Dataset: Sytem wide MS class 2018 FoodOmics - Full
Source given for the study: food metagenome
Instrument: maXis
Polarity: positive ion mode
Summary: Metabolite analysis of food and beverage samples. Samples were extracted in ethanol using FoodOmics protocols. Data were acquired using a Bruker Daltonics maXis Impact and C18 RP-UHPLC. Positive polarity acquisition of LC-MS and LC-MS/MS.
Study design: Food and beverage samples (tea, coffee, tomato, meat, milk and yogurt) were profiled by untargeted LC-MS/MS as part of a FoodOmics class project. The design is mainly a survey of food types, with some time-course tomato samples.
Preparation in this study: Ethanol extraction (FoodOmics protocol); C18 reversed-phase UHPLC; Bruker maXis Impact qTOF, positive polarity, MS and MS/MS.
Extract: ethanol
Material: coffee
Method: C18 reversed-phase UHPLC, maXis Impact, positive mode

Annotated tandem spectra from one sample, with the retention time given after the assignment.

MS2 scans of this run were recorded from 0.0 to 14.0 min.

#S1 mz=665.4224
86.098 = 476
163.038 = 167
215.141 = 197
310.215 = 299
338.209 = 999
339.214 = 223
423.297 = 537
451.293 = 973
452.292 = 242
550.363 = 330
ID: Likely formula C33H56N6O8 ([M+H]+, ion C33H57N6O8+). Estimated probability 0.96. Retention 4.89 min.
Annotated peaks: 215.141 C10H19N2O3+ | 338.209 C17H28N3O4+ | 451.293 C23H39N4O5+ | 452.292 C29H40O4+•

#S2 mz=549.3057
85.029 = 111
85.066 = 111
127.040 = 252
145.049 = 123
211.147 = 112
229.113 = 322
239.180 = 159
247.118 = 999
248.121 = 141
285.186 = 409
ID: Ion formula C30H45O9+; adduct and structure open. Estimated probability 0.98. Retention 5.01 min.
Annotated peaks: 85.029 C4H5O2+ | 127.040 C6H7O3+ | 145.049 C6H9O4+ | 239.180 C18H23+ | 247.118 C11H19O6+ | 285.186 C19H25O2+
Ranked candidates for C30H46O10 [M+H-H2O]+: 8% C=C1C2CCC3C4(C)CC(OC5OC(CO)C(O)C(O)C5OC(=O)CC(C)C)CC(C(=O)O)C4CCC3(C2)C1O | 6% C=C1C2CCC3C4(C)CC(OC5OC(COC(=O)CC(C)C)C(O)C(O)C5O)CC(C(=O)O)C4CCC3(C2)C1O | 86% other

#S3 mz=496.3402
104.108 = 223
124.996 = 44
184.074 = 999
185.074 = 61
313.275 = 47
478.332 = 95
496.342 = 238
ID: lysophosphatidylcholine; LPC 16:0; C24H50NO7P; [M+H]+. Retention 7.00 min.
Annotated peaks: 104.108 C5H14NO+ | 184.074 C5H15NO4P+ | 313.275 C19H37O3+ | 478.332 C24H49NO6P+ | 496.342 C24H51NO7P+ precursor

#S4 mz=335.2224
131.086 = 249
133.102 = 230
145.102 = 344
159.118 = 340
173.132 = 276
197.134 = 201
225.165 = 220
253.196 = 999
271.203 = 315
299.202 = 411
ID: Likely formula C20H30O4 ([M+H]+, ion C20H31O4+). Estimated probability 0.90. Retention 5.05 min.
Annotated peaks: 131.086 C10H11+ | 133.102 C10H13+ | 145.102 C11H13+ | 159.118 C12H15+ | 173.132 C13H17+ | 225.165 C17H21+ | 253.196 C19H25+ | 299.202 C20H27O2+

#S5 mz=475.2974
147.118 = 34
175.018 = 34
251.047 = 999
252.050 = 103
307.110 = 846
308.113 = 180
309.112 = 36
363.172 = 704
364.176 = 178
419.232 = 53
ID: Likely formula C28H43O4P ([M+H]+, ion C28H44O4P+). Estimated probability 0.90. Retention 8.18 min.
Annotated peaks: 251.047 C12H12O4P+ | 307.110 C16H20O4P+ | 363.172 C20H28O4P+
Ranked candidates for C28H43O4P [M+H]+: 30% bis(2,4-ditert-butylphenyl) hydrogen phosphate, CC(C)(C)c1ccc(OP(=O)(O)Oc2ccc(C(C)(C)C)cc2C(C)(C)C)c(C(C)(C)C)c1 | 7% bis(2,6-ditert-butylphenyl) hydrogen phosphate, CC(C)(C)c1cccc(C(C)(C)C)c1OP(=O)(O)Oc1c(C(C)(C)C)cccc1C(C)(C)C | 4% CC(C)(C)CC(C)(C)c1ccc(OP(=O)(O)Oc2ccc(C(C)(C)CC(C)(C)C)cc2)cc1 | 3% bis(3,5-ditert-butylphenyl) hydrogen phosphate, CC(C)(C)c1cc(OP(=O)(O)Oc2cc(C(C)(C)C)cc(C(C)(C)C)c2)cc(C(C)(C)C)c1 | 56% other

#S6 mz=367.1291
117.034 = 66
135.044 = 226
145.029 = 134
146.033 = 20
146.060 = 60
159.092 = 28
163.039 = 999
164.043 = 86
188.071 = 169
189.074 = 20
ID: C20H18N2O5, seen as [M+H]+. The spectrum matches N-Caffeoyltryptophan, C(c1c[nH]c2ccccc12)C(NC(=O)C=Cc1ccc(O)c(O)c1)C(=O)O (MSI level 2). Retention 4.44 min.
Annotated peaks: 117.034 C8H5O+ | 135.044 C8H7O2+ | 145.029 C9H5O2+ | 146.060 C9H8NO+ | 159.092 C10H11N2+ tryptophan immonium | 188.071 C11H10NO2+

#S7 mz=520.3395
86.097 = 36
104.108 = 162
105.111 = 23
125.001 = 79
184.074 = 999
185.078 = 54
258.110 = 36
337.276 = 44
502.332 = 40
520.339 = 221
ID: Fragments are those of a lysophosphatidylcholine. Mass fits LPC 18:2, C26H50NO7P, as [M+H]+. Retention 6.80 min.
Annotated peaks: 104.108 C5H14NO+ | 125.001 C2H6O4P+ | 184.074 C5H15NO4P+ | 337.276 C21H37O3+ | 502.332 C26H49NO6P+ | 520.339 C26H51NO7P+ precursor

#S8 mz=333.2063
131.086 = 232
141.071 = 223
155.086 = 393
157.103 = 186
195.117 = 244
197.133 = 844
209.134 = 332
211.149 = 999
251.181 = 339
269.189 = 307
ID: Likely formula C20H28O4 ([M+H]+, ion C20H29O4+). Estimated probability 0.79. Retention 4.56 min.
Annotated peaks: 131.086 C10H11+ | 141.071 C11H9+ | 155.086 C12H11+ | 197.133 C15H17+ | 211.149 C16H19+ | 251.181 C19H23+
Ranked candidates for C20H28O4 [M+H]+: 15% CC(C)(O)c1ccc2c(c1)C(O)CC1C(C)(C(=O)O)CCCC21C | 4% CC12CCC3C(C(C(=O)O)C=C4CC(O)CCC43C)C1CCC2=O | 81% other

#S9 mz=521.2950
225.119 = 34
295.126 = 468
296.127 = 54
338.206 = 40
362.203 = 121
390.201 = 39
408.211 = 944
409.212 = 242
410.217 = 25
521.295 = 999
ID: Likely formula C24H42N4O7 ([M+Na]+, ion C24H42N4NaO7+). Estimated probability 0.94. Retention 5.53 min.
Annotated peaks: 295.126 C9H19N4O7+ | 338.206 C15H29N3NaO4+ | 390.201 C18H29N3NaO5+ | 408.211 C18H31N3NaO6+ | 521.295 C24H42N4NaO7+ precursor

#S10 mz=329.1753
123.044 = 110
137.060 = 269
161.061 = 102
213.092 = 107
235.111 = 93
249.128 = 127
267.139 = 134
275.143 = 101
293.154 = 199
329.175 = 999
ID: Ion formula C20H25O4+; adduct and structure open. Estimated probability 0.99. Retention 4.77 min.
Annotated peaks: 123.044 C7H7O2+ | 137.060 C8H9O2+ | 161.061 C10H9O2+ | 213.092 C14H13O2+ | 235.111 C17H15O+ | 249.128 C18H17O+ | 267.139 C18H19O2+ | 275.143 C20H19O+ | 293.154 C20H21O2+ | 329.175 C20H25O4+ precursor

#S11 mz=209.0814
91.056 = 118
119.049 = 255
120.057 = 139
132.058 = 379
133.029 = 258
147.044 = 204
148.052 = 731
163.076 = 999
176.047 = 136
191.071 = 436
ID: [M+H]+, C11H12O4, COc1ccc(C=CC(=O)O)cc1OC, 3,4-Dimethoxycinnamic acid [level 2]. Retention 4.26 min.
Annotated peaks: 119.049 C8H7O+ | 120.057 C8H8O+• | 132.058 C9H8O+• | 133.029 C8H5O2+ | 147.044 C9H7O2+ coumaroyl acylium | 148.052 C9H8O2+• | 163.076 C10H11O2+ | 176.047 C10H8O3+• | 191.071 C11H11O3+

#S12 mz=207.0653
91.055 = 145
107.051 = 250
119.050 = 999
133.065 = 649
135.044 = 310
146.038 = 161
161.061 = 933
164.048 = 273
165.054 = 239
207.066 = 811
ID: Likely formula C11H10O4 ([M+H]+, ion C11H11O4+). Estimated probability 0.95. Retention 4.66 min.
Annotated peaks: 91.055 C7H7+ | 119.050 C8H7O+ | 133.065 C9H9O+ | 135.044 C8H7O2+ | 161.061 C10H9O2+ | 164.048 C9H8O3+• | 207.066 C11H11O4+ precursor

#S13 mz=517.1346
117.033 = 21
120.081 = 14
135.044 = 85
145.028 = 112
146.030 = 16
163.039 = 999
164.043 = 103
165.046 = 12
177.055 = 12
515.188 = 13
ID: Isochlorogenic acid A, O=C(C=Cc1ccc(O)c(O)c1)OC1CC(O)(C(=O)O)CC(OC(=O)C=Cc2ccc(O)c(O)c2)C1O or a close isomer (C25H24O12, [M+H]+). Estimated probability 0.94. Retention 3.92 min.
Annotated peaks: 135.044 C8H7O2+ | 145.028 C9H5O2+
Ranked candidates for C25H24O12 [M+H]+: 42% Isochlorogenic acid A, O=C(C=Cc1ccc(O)c(O)c1)OC1CC(O)(C(=O)O)CC(OC(=O)C=Cc2ccc(O)c(O)c2)C1O | 17% 3,4-di-O-caffeoylquinic acid, O=C(C=Cc1ccc(O)c(O)c1)OC1CC(O)(C(=O)O)CC(O)C1OC(=O)C=Cc1ccc(O)c(O)c1 | 13% Cynarin, O=C(C=Cc1ccc(O)c(O)c1)OC1CC(OC(=O)C=Cc2ccc(O)c(O)c2)(C(=O)O)CC(O)C1O | 6% 1,4-Dicaffeoylquinic acid, O=C(C=Cc1ccc(O)c(O)c1)OC1C(O)CC(OC(=O)C=Cc2ccc(O)c(O)c2)(C(=O)O)CC1O | 22% other

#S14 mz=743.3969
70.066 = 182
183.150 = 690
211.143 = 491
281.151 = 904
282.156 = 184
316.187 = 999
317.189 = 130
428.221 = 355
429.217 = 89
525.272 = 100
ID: C39H49F2N10O3+ fits the precursor and fragments; [M+H]+ of C39H48F2N10O3. Structure not assigned. Retention 5.31 min.
Annotated peaks: 183.150 C10H19N2O+ | 281.151 C15H17N6+ | 316.187 C20H24F2N+

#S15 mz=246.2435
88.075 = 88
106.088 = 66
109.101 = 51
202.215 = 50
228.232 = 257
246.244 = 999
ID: Ion formula C14H32NO2+; adduct and structure open. Estimated probability 1.00. Retention 5.04 min.
Annotated peaks: 88.075 C4H10NO+ | 109.101 C8H13+ | 228.232 C14H30NO+ | 246.244 C14H32NO2+ precursor
Ranked candidates: 16% 2-[decyl(2-hydroxyethyl)amino]ethanol, CCCCCCCCCCN(CCO)CCO as [M+H]+ | 6% Myristic acid, CCCCCCCCCCCCCC(=O)O as [M+NH4]+ | 78% other
